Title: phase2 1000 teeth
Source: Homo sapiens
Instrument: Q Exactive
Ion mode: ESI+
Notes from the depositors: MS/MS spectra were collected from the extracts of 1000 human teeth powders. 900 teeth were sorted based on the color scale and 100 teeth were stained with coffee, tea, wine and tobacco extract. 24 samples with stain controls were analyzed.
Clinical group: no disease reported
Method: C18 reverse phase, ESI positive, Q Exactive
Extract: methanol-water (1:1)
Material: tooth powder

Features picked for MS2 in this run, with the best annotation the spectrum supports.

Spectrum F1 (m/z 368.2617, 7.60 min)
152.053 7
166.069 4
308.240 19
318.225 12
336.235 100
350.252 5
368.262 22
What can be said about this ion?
Ion C21H38NO2S+, likely [M+H]+ of C21H37NO2S; structure open. Likely class: Azoles. (p = 0.97).
Structure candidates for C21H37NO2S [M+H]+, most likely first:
- CCCCCCCCCCCCCCCc1sc(C)nc1C(=O)OC (in silico): 15%
- CCCCCCCCCCCCCCCCc1scnc1C(=O)OC (in silico): 6%
- methyl 2-amino-5-pentadecylthiophene-3-carboxylate, CCCCCCCCCCCCCCCc1cc(C(=O)OC)c(N)s1: 4%
- not listed: 75%
Fragment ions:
- 152.053 C8H10NS+
- 166.069 C9H12NS+
- 308.240 C19H34NS+ loss of C2H4O2
- 318.225 C20H32NS+ loss of CH6O2
- 336.235 C20H34NOS+ loss of CH4O
- 350.252 C21H36NOS+ loss of H2O
- 368.262 C21H38NO2S+ (precursor)

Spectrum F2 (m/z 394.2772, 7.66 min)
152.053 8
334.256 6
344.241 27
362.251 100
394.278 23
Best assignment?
Formula C23H39NO2S ([M+H]+), rings plus double bonds: 5. No structure assigned.
Fragment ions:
- 152.053 C8H10NS+
- 334.256 C21H36NS+ loss of C2H4O2
- 344.241 C22H34NS+ loss of CH6O2
- 362.251 C22H36NOS+ loss of CH4O
- 394.278 C23H40NO2S+ (precursor)

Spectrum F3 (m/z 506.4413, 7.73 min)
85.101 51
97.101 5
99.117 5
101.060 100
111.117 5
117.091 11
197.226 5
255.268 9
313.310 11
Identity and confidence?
Composition C28H60NO6+; not identified further. (p = 0.99).
Fragment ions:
- 85.101 C6H13+
- 97.101 C7H13+
- 99.117 C7H15+
- 101.060 C5H9O2+
- 111.117 C8H15+
- 117.091 C6H13O2+
- 197.226 C14H29+
- 255.268 C17H35O+
- 313.310 C20H41O2+

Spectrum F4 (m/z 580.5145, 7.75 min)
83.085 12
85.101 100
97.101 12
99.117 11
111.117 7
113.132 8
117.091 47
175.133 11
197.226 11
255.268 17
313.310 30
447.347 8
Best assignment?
Ion C32H70NO7+, likely [M+NH4]+ of C32H66O7; structure open. Likely class: Organooxygen compounds. (p = 0.93).
Structure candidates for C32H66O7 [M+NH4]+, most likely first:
- CCCCCCCCCCCCCCOCC(C)OCC(C)OCC(C)OCC(C)OCC(C)OCC(C)O (in silico): 19%
- not listed: 81%
Fragment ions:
- 83.085 C6H11+
- 85.101 C6H13+
- 97.101 C7H13+
- 99.117 C7H15+
- 111.117 C8H15+
- 113.132 C8H17+
- 117.091 C6H13O2+
- 175.133 C9H19O3+
- 197.226 C14H29+
- 255.268 C17H35O+
- 313.310 C20H41O2+
